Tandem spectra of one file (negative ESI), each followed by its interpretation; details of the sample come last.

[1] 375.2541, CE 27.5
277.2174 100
The ion is C23H35O4-. (p = 0.90).
Peak formulas, by exact mass: 277.2174: C18H29O2- (loss of C5H6O2)

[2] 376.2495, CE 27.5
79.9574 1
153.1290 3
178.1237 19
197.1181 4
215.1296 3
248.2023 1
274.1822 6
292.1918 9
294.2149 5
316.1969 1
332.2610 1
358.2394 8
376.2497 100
Ion C22H34NO4-, likely [M-H]- of C22H35NO4; structure open. (p = 0.99).
Peak formulas, by exact mass: 153.1290: C10H17O- | 178.1237: C11H16NO- | 197.1181: C11H17O3- | 215.1296: C11H19O4- | 248.2023: C16H26NO- | 274.1822: C17H24NO2- | 292.1918: C17H26NO3- (loss of C5H8O) | 332.2610: C21H34NO2- (loss of CO2) | 358.2394: C22H32NO3- (loss of H2O) | 376.2497: C22H34NO4- (precursor)

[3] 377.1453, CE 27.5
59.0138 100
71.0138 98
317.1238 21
The ion is C16H25O10-. (p = 0.99).
Peak formulas, by exact mass: 59.0138: C2H3O2- | 71.0138: C3H3O2- | 317.1238: C14H21O8- (loss of C2H4O2)

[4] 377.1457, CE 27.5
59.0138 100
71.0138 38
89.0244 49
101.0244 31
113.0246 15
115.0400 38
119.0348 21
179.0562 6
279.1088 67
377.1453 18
The ion is C16H25O10-. (p = 1.00).
Peak formulas, by exact mass: 59.0138: C2H3O2- | 71.0138: C3H3O2- | 89.0244: C3H5O3- | 101.0244: C4H5O3- | 113.0246: C5H5O3- | 115.0400: C5H7O3- | 119.0348: C4H7O4- | 179.0562: C6H11O6- | 279.1088: C11H19O8- (loss of C5H6O2) | 377.1453: C16H25O10- (precursor)

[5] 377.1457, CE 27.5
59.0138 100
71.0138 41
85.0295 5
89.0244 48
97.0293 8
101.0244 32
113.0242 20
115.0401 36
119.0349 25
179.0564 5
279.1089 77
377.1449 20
The ion is C16H25O10-. (p = 1.00).
Peak formulas, by exact mass: 59.0138: C2H3O2- | 71.0138: C3H3O2- | 85.0295: C4H5O2- | 89.0244: C3H5O3- | 97.0293: C5H5O2- | 101.0244: C4H5O3- | 113.0242: C5H5O3- | 115.0401: C5H7O3- | 119.0349: C4H7O4- | 179.0564: C6H11O6- | 279.1089: C11H19O8- (loss of C5H6O2) | 377.1449: C16H25O10- (precursor)

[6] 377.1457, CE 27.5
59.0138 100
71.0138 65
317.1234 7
The ion is C16H25O10-. (p = 0.99).
Peak formulas, by exact mass: 59.0138: C2H3O2- | 71.0138: C3H3O2- | 317.1234: C14H21O8- (loss of C2H4O2)

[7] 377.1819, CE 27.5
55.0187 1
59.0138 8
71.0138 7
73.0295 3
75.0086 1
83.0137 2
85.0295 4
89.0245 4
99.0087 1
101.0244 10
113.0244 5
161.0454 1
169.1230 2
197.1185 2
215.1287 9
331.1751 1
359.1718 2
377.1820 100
The ion is C17H29O9-. (p = 1.00).
Peak formulas, by exact mass: 55.0187: C3H3O- | 59.0138: C2H3O2- | 71.0138: C3H3O2- | 73.0295: C3H5O2- | 75.0086: C2H3O3- | 83.0137: C4H3O2- | 85.0295: C4H5O2- | 89.0245: C3H5O3- | 99.0087: C4H3O3- | 101.0244: C4H5O3- | 113.0244: C5H5O3- | 161.0454: C6H9O5- | 169.1230: C10H17O2- | 197.1185: C11H17O3- | 215.1287: C11H19O4- | 331.1751: C16H27O7- (loss of CH2O2) | 359.1718: C17H27O8- (loss of H2O) | 377.1820: C17H29O9- (precursor)

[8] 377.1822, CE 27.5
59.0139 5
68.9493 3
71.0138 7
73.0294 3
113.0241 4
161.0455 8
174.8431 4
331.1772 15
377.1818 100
The ion is C17H29O9-. Class: Prenol lipids. (p = 1.00).
Peak formulas, by exact mass: 59.0139: C2H3O2- | 71.0138: C3H3O2- | 73.0294: C3H5O2- | 113.0241: C5H5O3- | 161.0455: C6H9O5- | 331.1772: C16H27O7- (loss of CH2O2) | 377.1818: C17H29O9- (precursor)

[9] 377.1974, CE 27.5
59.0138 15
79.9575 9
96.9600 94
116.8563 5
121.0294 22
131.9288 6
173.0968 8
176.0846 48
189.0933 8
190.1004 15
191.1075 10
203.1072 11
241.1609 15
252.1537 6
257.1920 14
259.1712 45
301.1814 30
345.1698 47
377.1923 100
No confident match or formula.

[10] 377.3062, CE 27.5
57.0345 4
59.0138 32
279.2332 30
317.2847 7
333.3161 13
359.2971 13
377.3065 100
The ion is C24H41O3-. (p = 1.00).
Peak formulas, by exact mass: 57.0345: C3H5O- | 59.0138: C2H3O2- | 279.2332: C18H31O2- (loss of C6H10O) | 317.2847: C22H37O- (loss of C2H4O2) | 333.3161: C23H41O- (loss of CO2) | 359.2971: C24H39O2- (loss of H2O) | 377.3065: C24H41O3- (precursor)

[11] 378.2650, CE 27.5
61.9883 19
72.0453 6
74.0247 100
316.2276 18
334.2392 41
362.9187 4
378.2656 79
The ion is C22H36NO4-. (p = 1.00).
Peak formulas, by exact mass: 72.0453: C3H6NO- | 74.0247: C2H4NO2- | 316.2276: C20H30NO2- (loss of C2H6O2) | 334.2392: C20H32NO3- (loss of C2H4O) | 378.2656: C22H36NO4- (precursor)

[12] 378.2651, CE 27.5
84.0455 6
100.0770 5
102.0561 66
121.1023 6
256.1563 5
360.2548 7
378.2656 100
Ion C22H36NO4-, likely [M-H]- of C22H37NO4; structure open. (p = 0.98).
Peak formulas, by exact mass: 84.0455: C4H6NO- | 100.0770: C5H10NO- | 102.0561: C4H8NO2- | 121.1023: C9H13- | 256.1563: C13H22NO4- | 360.2548: C22H34NO3- (loss of H2O) | 378.2656: C22H36NO4- (precursor)

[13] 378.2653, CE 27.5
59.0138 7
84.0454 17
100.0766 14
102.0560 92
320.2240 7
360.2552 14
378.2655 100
Ion C22H36NO4-, likely [M-H]- of C22H37NO4; structure open. (p = 0.99).
Peak formulas, by exact mass: 59.0138: C2H3O2- | 84.0454: C4H6NO- | 100.0766: C5H10NO- | 102.0560: C4H8NO2- | 320.2240: C19H30NO3- (loss of C3H6O) | 360.2552: C22H34NO3- (loss of H2O) | 378.2655: C22H36NO4- (precursor)

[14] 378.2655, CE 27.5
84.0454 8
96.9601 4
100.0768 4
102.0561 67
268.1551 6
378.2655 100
Ion C22H36NO4-, likely [M-H]- of C22H37NO4; structure open. (p = 0.97).
Peak formulas, by exact mass: 84.0454: C4H6NO- | 100.0768: C5H10NO- | 102.0561: C4H8NO2- | 268.1551: C14H22NO4- | 378.2655: C22H36NO4- (precursor)

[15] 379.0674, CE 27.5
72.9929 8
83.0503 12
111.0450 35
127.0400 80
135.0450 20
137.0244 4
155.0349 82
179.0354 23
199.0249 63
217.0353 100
The ion is C17H15O10-. (p = 1.00).
Peak formulas, by exact mass: 72.9929: C2HO3- | 83.0503: C5H7O- | 111.0450: C6H7O2- | 127.0400: C6H7O3- | 135.0450: C8H7O2- | 137.0244: C7H5O3- | 155.0349: C7H7O4- | 179.0354: C9H7O4- | 199.0249: C8H7O6- | 217.0353: C8H9O7-

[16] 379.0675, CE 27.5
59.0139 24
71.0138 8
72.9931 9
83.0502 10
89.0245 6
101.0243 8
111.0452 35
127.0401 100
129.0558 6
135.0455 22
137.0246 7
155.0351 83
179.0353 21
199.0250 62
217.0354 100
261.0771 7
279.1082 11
The ion is C17H15O10-. (p = 1.00).
Peak formulas, by exact mass: 59.0139: C2H3O2- | 71.0138: C3H3O2- | 72.9931: C2HO3- | 83.0502: C5H7O- | 89.0245: C3H5O3- | 101.0243: C4H5O3- | 111.0452: C6H7O2- | 127.0401: C6H7O3- | 129.0558: C6H9O3- | 135.0455: C8H7O2- | 137.0246: C7H5O3- | 155.0351: C7H7O4- | 179.0353: C9H7O4- | 199.0250: C8H7O6- | 217.0354: C8H9O7- | 261.0771: C14H13O5-

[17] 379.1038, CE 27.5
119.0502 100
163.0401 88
The ion is C18H19O9-. Class: Organooxygen compounds. (p = 1.00).
Peak formulas, by exact mass: 119.0502: C8H7O- | 163.0401: C9H7O3-

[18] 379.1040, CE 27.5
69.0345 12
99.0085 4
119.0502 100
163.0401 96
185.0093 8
The ion is C18H19O9-. Class: Organooxygen compounds. (p = 1.00).
Peak formulas, by exact mass: 69.0345: C4H5O- | 99.0085: C4H3O3- | 119.0502: C8H7O- | 163.0401: C9H7O3- | 185.0093: C7H5O6-

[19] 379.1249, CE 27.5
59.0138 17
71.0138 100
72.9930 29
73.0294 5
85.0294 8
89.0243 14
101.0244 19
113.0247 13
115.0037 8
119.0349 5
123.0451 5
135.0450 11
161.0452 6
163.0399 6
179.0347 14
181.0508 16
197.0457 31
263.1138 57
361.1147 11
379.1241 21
Ion C15H23O11-, likely [M-H]- of C15H24O11; structure open. (p = 0.96).
Peak formulas, by exact mass: 59.0138: C2H3O2- | 71.0138: C3H3O2- | 72.9930: C2HO3- | 73.0294: C3H5O2- | 85.0294: C4H5O2- | 89.0243: C3H5O3- | 101.0244: C4H5O3- | 113.0247: C5H5O3- | 115.0037: C4H3O4- | 119.0349: C4H7O4- | 123.0451: C7H7O2- | 135.0450: C8H7O2- | 161.0452: C6H9O5- | 163.0399: C9H7O3- | 179.0347: C9H7O4- | 181.0508: C9H9O4- | 197.0457: C9H9O5- | 263.1138: C11H19O7- | 361.1147: C15H21O10- (loss of H2O) | 379.1241: C15H23O11- (precursor)

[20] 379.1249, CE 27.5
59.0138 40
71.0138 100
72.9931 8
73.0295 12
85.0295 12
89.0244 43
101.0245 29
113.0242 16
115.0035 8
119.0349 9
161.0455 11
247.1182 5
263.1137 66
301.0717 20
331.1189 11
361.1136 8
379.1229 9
Ion C15H23O11-, likely [M-H]- of C15H24O11; structure open. (p = 0.98).
Peak formulas, by exact mass: 59.0138: C2H3O2- | 71.0138: C3H3O2- | 72.9931: C2HO3- | 73.0295: C3H5O2- | 85.0295: C4H5O2- | 89.0244: C3H5O3- | 101.0245: C4H5O3- | 113.0242: C5H5O3- | 115.0035: C4H3O4- | 119.0349: C4H7O4- | 161.0455: C6H9O5- | 247.1182: C11H19O6- | 263.1137: C11H19O7- | 361.1136: C15H21O10- (loss of H2O) | 379.1229: C15H23O11- (precursor)

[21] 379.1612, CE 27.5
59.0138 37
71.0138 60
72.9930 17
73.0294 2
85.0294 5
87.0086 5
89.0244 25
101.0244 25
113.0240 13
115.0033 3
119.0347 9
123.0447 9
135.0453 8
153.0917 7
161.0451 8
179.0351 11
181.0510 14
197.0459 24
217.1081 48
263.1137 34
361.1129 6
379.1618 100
Ion C16H27O10-, likely [M-H]- of C16H28O10; structure open. (p = 0.98).
Peak formulas, by exact mass: 59.0138: C2H3O2- | 71.0138: C3H3O2- | 72.9930: C2HO3- | 73.0294: C3H5O2- | 85.0294: C4H5O2- | 87.0086: C3H3O3- | 89.0244: C3H5O3- | 101.0244: C4H5O3- | 113.0240: C5H5O3- | 115.0033: C4H3O4- | 119.0347: C4H7O4- | 123.0447: C7H7O2- | 135.0453: C8H7O2- | 153.0917: C9H13O2- | 161.0451: C6H9O5- | 179.0351: C9H7O4- | 181.0510: C9H9O4- | 197.0459: C9H9O5- | 217.1081: C10H17O5- | 263.1137: C11H19O7- | 379.1618: C16H27O10- (precursor)

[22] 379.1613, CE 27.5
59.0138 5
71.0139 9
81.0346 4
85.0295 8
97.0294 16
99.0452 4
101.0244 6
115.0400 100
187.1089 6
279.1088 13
The ion is C16H27O10-. (p = 0.95).
Peak formulas, by exact mass: 59.0138: C2H3O2- | 71.0139: C3H3O2- | 81.0346: C5H5O- | 85.0295: C4H5O2- | 97.0294: C5H5O2- | 99.0452: C5H7O2- | 101.0244: C4H5O3- | 115.0400: C5H7O3- | 279.1088: C11H19O8-

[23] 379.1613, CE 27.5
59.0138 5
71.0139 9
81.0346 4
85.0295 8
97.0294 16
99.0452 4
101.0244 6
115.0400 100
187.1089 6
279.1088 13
The ion is C16H27O10-. (p = 0.95).
Peak formulas, by exact mass: 59.0138: C2H3O2- | 71.0139: C3H3O2- | 81.0346: C5H5O- | 85.0295: C4H5O2- | 97.0294: C5H5O2- | 99.0452: C5H7O2- | 101.0244: C4H5O3- | 115.0400: C5H7O3- | 279.1088: C11H19O8-

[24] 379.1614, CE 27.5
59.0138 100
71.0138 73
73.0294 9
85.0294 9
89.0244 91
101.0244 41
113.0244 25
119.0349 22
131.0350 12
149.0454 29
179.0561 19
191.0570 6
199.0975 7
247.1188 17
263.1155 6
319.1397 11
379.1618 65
The ion is C16H27O10-. (p = 1.00).
Peak formulas, by exact mass: 59.0138: C2H3O2- | 71.0138: C3H3O2- | 73.0294: C3H5O2- | 85.0294: C4H5O2- | 89.0244: C3H5O3- | 101.0244: C4H5O3- | 113.0244: C5H5O3- | 119.0349: C4H7O4- | 131.0350: C5H7O4- | 149.0454: C5H9O5- | 179.0561: C6H11O6- | 191.0570: C7H11O6- | 199.0975: C10H15O4- | 247.1188: C11H19O6- | 319.1397: C14H23O8- (loss of C2H4O2) | 379.1618: C16H27O10- (precursor)

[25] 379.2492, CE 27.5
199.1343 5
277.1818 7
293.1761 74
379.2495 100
The ion is C22H35O5-. (p = 0.98).
Peak formulas, by exact mass: 199.1343: C11H19O3- | 277.1818: C17H25O3- | 293.1761: C17H25O4- (loss of C5H10O) | 379.2495: C22H35O5- (precursor)

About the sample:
Source given for the study: Coptis chinensis
MS platform: Q Exactive
Title: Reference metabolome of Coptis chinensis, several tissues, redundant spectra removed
